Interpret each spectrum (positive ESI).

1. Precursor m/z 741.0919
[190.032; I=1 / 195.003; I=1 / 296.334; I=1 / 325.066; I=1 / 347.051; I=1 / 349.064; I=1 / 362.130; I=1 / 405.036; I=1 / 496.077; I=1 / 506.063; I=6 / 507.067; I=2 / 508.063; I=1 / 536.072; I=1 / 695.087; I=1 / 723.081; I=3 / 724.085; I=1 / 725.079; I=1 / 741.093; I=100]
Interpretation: Formula C23H27F3N2O20S ([M+H]+), rings plus double bonds: 10. No structure assigned. RT 1787 s.
Peaks:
  362.130 = C11H24NO12+
  695.087 = C22H26F3N2O18S+ (CH2O2 lost)
  723.081 = C23H26F3N2O19S+ (H2O lost)
  741.093 = precursor

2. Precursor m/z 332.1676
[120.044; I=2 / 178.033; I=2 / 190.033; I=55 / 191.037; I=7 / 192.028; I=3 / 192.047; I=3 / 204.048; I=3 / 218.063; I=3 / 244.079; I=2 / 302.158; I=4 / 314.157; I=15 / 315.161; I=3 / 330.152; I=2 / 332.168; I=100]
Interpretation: Level 4: C19H25NO2S | [M+H]+. RT 1788 s.
Peaks:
  120.044 = C7H6NO+
  192.047 = C10H10NOS+
  204.048 = C11H10NOS+
  218.063 = C12H12NOS+
  302.158 = C18H24NOS+ (CH2O lost)
  314.157 = C19H24NOS+ (H2O lost)
  332.168 = precursor

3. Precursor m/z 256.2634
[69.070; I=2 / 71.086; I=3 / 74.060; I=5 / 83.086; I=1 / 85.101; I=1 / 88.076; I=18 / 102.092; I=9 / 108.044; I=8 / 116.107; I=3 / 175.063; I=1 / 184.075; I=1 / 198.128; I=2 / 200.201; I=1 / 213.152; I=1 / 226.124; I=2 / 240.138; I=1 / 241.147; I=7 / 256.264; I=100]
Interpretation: Likely formula C16H33NO ([M+H]+, ion C16H34NO+). RT 1799 s.
Peaks:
  69.070 = C5H9+
  71.086 = C5H11+
  74.060 = C3H8NO+
  83.086 = C6H11+
  85.101 = C6H13+
  88.076 = C4H10NO+
  102.092 = C5H12NO+
  116.107 = C6H14NO+
  200.201 = C12H26NO+ (C4H8 lost)
  256.264 = precursor

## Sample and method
Organism: Pseudomonas aeruginosa
MS platform: maXis
Preparation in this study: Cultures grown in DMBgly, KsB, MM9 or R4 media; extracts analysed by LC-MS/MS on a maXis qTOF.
This injection: strain: TUEPA; medium: DMBgly
Title: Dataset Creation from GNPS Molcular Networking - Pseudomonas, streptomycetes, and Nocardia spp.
